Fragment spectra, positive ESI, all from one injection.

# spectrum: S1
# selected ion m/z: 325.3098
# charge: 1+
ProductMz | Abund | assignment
95.0854 | 61 | C7H11+
97.1010 | 38 | C7H13+
105.0335 | 14 | 
107.0854 | 17 | C8H11+
109.1011 | 100 | C8H13+
111.1168 | 38 | C8H15+
121.1011 | 25 | C9H13+
123.1168 | 84 | C9H15+
128.9537 | 13 | 
135.1174 | 19 | C10H15+ (loss of C11H26O2)
137.1325 | 45 | C10H17+ (loss of C11H24O2)
149.1328 | 22 | C11H17+ (loss of C10H24O2)
151.1481 | 36 | C11H19+ (loss of C10H22O2)
163.1483 | 15 | C12H19+ (loss of C9H22O2)
165.1636 | 22 | C12H21+ (loss of C9H20O2)
177.1635 | 18 | C13H21+ (loss of C8H20O2)
191.1797 | 17 | 
282.3163 | 18 | 
//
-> Ion C21H41O2+, likely [M+H]+ of C21H40O2; structure open. Retention 1329 s.

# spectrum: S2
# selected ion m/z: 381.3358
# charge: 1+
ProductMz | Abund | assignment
95.0853 | 40 | C7H11+
97.1010 | 18 | C7H13+
109.1011 | 100 | C8H13+
111.0804 | 19 | C7H11O+
111.1167 | 19 | C8H15+
121.1012 | 24 | C9H13+
123.1168 | 57 | C9H15+
135.1167 | 18 | C10H15+
137.0961 | 25 | C9H13O+
137.1326 | 27 | C10H17+
139.1120 | 21 | C9H15O+
149.1326 | 26 | C11H17+
151.1483 | 47 | C11H19+
163.1483 | 27 | C12H19+
191.1796 | 28 | C14H23+ (loss of C10H22O3)
205.1950 | 14 | C15H25+ (loss of C9H20O3)
345.3145 | 16 | C24H41O+ (loss of 2 H2O)
363.3263 | 75 | C24H43O2+ (loss of H2O)
//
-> Ion C24H45O3+, likely [M+H]+ of C24H44O3; structure open. Retention 1230 s.

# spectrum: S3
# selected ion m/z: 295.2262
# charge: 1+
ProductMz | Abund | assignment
95.0855 | 5 | C7H11+
109.1011 | 19 | C8H13+ (loss of C10H18O3)
121.1010 | 4 | C9H13+ (loss of C9H18O3)
123.1171 | 6 | C9H15+ (loss of C9H16O3)
128.9535 | 4 | 
135.1169 | 6 | C10H15+ (loss of C8H16O3)
137.0964 | 7 | C9H13O+ (loss of C9H18O2)
149.1327 | 96 | C11H17+ (loss of C7H14O3)
151.1482 | 3 | 
167.1434 | 7 | C11H19O+ (loss of C7H12O2)
193.1588 | 5 | C13H21O+ (loss of C5H10O2)
201.1640 | 10 | C15H21+ (loss of C3H10O3)
219.1744 | 16 | C15H23O+ (loss of C3H8O2)
235.2057 | 7 | C16H27O+ (loss of C2H4O2)
241.1947 | 6 | C18H25+ (loss of 3 H2O)
259.2060 | 15 | C18H27O+ (loss of 2 H2O)
277.2163 | 36 | C18H29O2+ (loss of H2O)
295.2265 | 100 | C18H31O3+ precursor
//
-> Ion formula C18H31O3+; adduct and structure open. Retention 602 s.

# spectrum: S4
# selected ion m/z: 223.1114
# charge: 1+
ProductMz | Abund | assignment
91.0540 | 1 | 
105.0334 | 24 | C7H5O+ (loss of C9H10)
109.1016 | 1 | 
117.0699 | 5 | C9H9+ (loss of C7H6O)
121.1016 | 1 | 
123.1166 | 1 | 
145.0650 | 34 | C10H9O+ (loss of C6H6)
163.1490 | 1 | 
164.9215 | 1 | 
164.9579 | 14 | 
165.1273 | 1 | 
194.1051 | 2 | 
195.1181 | 1 | 
204.0933 | 1 | 
205.1014 | 26 | C16H13+ (loss of H2O)
205.1593 | 2 | 
207.0323 | 4 | 
223.1120 | 100 | C16H15O+ precursor
//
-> Ion C16H15O+, likely [M+H]+ of C16H14O; structure open. Retention 584 s.
Possible structures for C16H14O [M+H]+ (probability): Dypnone, CC(=CC(=O)c1ccccc1)c1ccccc1 (0.27); 2-methyl-1,3-diphenylprop-2-en-1-one, CC(=Cc1ccccc1)C(=O)c1ccccc1 (0.04); something else (0.69)

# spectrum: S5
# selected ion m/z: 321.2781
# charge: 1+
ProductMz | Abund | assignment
109.1010 | 9 | C8H13+
121.1013 | 7 | C9H13+
123.1169 | 10 | C9H15+ (loss of C12H22O2)
137.0963 | 20 | C9H13O+ (loss of C12H24O)
139.1120 | 9 | C9H15O+ (loss of C12H22O)
149.1327 | 7 | C11H17+ (loss of C10H20O2)
151.1119 | 6 | C10H15O+ (loss of C11H22O)
151.1484 | 4 | C11H19+ (loss of C10H18O2)
163.1481 | 6 | C12H19+ (loss of C9H18O2)
177.1273 | 5 | C12H17O+ (loss of C9H20O)
179.1431 | 9 | C12H19O+ (loss of C9H18O)
193.1586 | 6 | C13H21O+ (loss of C8H16O)
233.1180 | 5 | 
235.2061 | 7 | C16H27O+ (loss of C5H10O)
239.0001 | 7 | 
261.2213 | 5 | C18H29O+ (loss of C3H8O)
303.2687 | 10 | C21H35O+ (loss of H2O)
321.2794 | 100 | C21H37O2+ precursor
//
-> Ion C21H37O2+, likely [M+H]+ of C21H36O2; structure open. Retention 912 s.

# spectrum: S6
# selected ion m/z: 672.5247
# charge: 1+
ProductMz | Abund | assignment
97.1010 | 6 | C7H13+
111.1167 | 5 | C8H15+
117.0908 | 9 | C6H13O2+
131.0704 | 4 | 
133.0861 | 100 | C6H13O3+
146.9823 | 2 | 
175.0966 | 3 | 
177.1122 | 26 | C8H17O4+
184.0732 | 4 | 
221.1386 | 4 | 
285.2786 | 2 | 
489.3549 | 21 | 
613.3481 | 8 | 
//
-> Ion C34H74NO11+, likely [M+NH4]+ of C34H70O11; structure open. Retention 1314 s.
Possible structures for C34H70O11 [M+NH4]+ (probability): CCCCCCCCCCCCCCOCCOCCOCCOCCOCCOCCOCCOCCOCCOCCO (0.49); something else (0.51)

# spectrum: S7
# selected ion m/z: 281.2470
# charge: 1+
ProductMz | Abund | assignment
95.0854 | 43 | C7H11+ (loss of C11H22O2)
97.1010 | 13 | C7H13+ (loss of C11H20O2)
109.1011 | 41 | C8H13+ (loss of C10H20O2)
113.0598 | 35 | C6H9O2+ (loss of C12H24)
123.0806 | 20 | C8H11O+ (loss of C10H22O)
123.1169 | 34 | C9H15+ (loss of C9H18O2)
127.0755 | 13 | C7H11O2+ (loss of C11H22)
137.0963 | 15 | C9H13O+ (loss of C9H20O)
137.1326 | 30 | C10H17+ (loss of C8H16O2)
151.1484 | 32 | C11H19+ (loss of C7H14O2)
155.1069 | 18 | C9H15O2+ (loss of C9H18)
165.1641 | 16 | C12H21+ (loss of C6H12O2)
179.1432 | 16 | C12H19O+ (loss of C6H14O)
183.1380 | 14 | C11H19O2+ (loss of C7H14)
221.1399 | 15 | 
235.2426 | 32 | C17H31+ (loss of CH2O2)
263.2370 | 61 | C18H31O+ (loss of H2O)
281.2470 | 100 | C18H33O2+ precursor
//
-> Ion formula C18H33O2+; adduct and structure open. Retention 1316 s.

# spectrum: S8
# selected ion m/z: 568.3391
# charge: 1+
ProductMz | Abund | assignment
104.1071 | 45 | C5H14NO+
184.0737 | 100 | C5H15NO4P+
258.1105 | 2 | 
481.2312 | 5 | 
550.3298 | 9 | C30H49NO6P+ (loss of H2O)
568.3404 | 13 | C30H51NO7P+ precursor
//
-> Lipid: LPC 22:6 (C30H50NO7P, [M+H]+). Double-bond position and branching are not determined. Retention 950 s.

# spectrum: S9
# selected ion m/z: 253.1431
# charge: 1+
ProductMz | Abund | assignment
107.0853 | 2 | C8H11+ (loss of C6H10O4)
109.1013 | 2 | C8H13+ (loss of C6H8O4)
113.0598 | 12 | C6H9O2+ (loss of C8H12O2)
123.0805 | 6 | C8H11O+ (loss of C6H10O3)
125.0959 | 3 | C8H13O+ (loss of C6H8O3)
137.0964 | 4 | C9H13O+ (loss of C5H8O3)
140.1070 | 2 | 
153.0912 | 3 | C9H13O2+ (loss of C5H8O2)
189.1283 | 3 | C13H17O+ (loss of CH2O2 + H2O)
193.1231 | 5 | C12H17O2+ (loss of C2H4O2)
193.1584 | 3 | 
195.1017 | 21 | C11H15O3+ (loss of C3H6O)
196.1698 | 3 | 
207.1384 | 3 | C13H19O2+ (loss of CH2O2)
217.1222 | 3 | C14H17O2+ (loss of 2 H2O)
235.1324 | 9 | C14H19O3+ (loss of H2O)
235.1687 | 6 | 
253.1419 | 100 | C14H21O4+ precursor
//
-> Ion formula C14H21O4+; adduct and structure open. Retention 309 s.

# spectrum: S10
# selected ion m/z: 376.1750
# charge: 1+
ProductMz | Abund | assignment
91.0540 | 100 | C7H7+
99.0432 | 7 | C5H7O2+
100.1122 | 24 | 
105.0334 | 10 | C7H5O+
107.0491 | 20 | C7H7O+
111.0437 | 7 | C6H7O2+
113.0594 | 6 | C6H9O2+
128.9535 | 11 | 
129.0547 | 40 | C6H9O3+
147.0655 | 71 | C6H11O4+
269.0063 | 5 | 
270.2430 | 7 | 
275.1746 | 8 | 
277.1914 | 8 | 
280.8289 | 5 | 
358.2102 | 6 | 
359.2363 | 6 | 
359.8262 | 5 | 
//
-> Ion formula C20H26NO6+; adduct and structure open. Retention 360 s.

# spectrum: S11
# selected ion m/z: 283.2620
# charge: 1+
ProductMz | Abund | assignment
95.0854 | 11 | C7H11+ (loss of C11H24O2)
97.1010 | 7 | C7H13+ (loss of C11H22O2)
109.1012 | 10 | C8H13+ (loss of C10H22O2)
111.1168 | 4 | C8H15+ (loss of C10H20O2)
121.1012 | 7 | C9H13+ (loss of C9H22O2)
123.1169 | 6 | C9H15+ (loss of C9H20O2)
135.1171 | 7 | C10H15+ (loss of C8H20O2)
137.1322 | 3 | C10H17+ (loss of C8H18O2)
149.1325 | 5 | C11H17+ (loss of C7H18O2)
151.1484 | 4 | C11H19+ (loss of C7H16O2)
163.1483 | 5 | 
165.1645 | 3 | C12H21+ (loss of C6H14O2)
177.1640 | 3 | 
247.2423 | 12 | C18H31+ (loss of 2 H2O)
248.2457 | 5 | 
265.2531 | 10 | C18H33O+ (loss of H2O)
266.2560 | 6 | 
283.2631 | 100 | C18H35O2+ precursor
//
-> Ion C18H35O2+, likely [M+H]+ of C18H34O2; structure open. Retention 1250 s.

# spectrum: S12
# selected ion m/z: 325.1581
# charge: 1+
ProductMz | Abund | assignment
91.0541 | 100 | C7H7+
95.0853 | 12 | C7H11+
105.0335 | 26 | C7H5O+
105.0697 | 28 | C8H9+
109.1010 | 11 | C8H13+
123.1167 | 12 | 
193.1016 | 15 | C15H13+ (loss of C9H8O)
205.1013 | 45 | C16H13+ (loss of C8H8O)
219.1168 | 12 | C17H15+ (loss of C7H6O)
229.1015 | 68 | C18H13+ (loss of C6H8O)
233.0963 | 14 | C17H13O+ (loss of C7H8)
234.1044 | 24 | C17H14O+•
247.1118 | 24 | C18H15O+ (loss of C6H6)
263.7325 | 13 | 
269.1301 | 12 | 
307.1479 | 42 | C24H19+ (loss of H2O)
307.2625 | 13 | 
325.1588 | 20 | C24H21O+ precursor
//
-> Best ion formula, uncertain: C24H21O+. Retention 911 s.

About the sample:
Sample origin: Homo sapiens
Mass spectrometer: LTQ Orbitrap Velos
Treatment: mock infection
Material: Calu-3 2B4 cells
Method: lipidomics, positive mode
Time: 0 hours
Study: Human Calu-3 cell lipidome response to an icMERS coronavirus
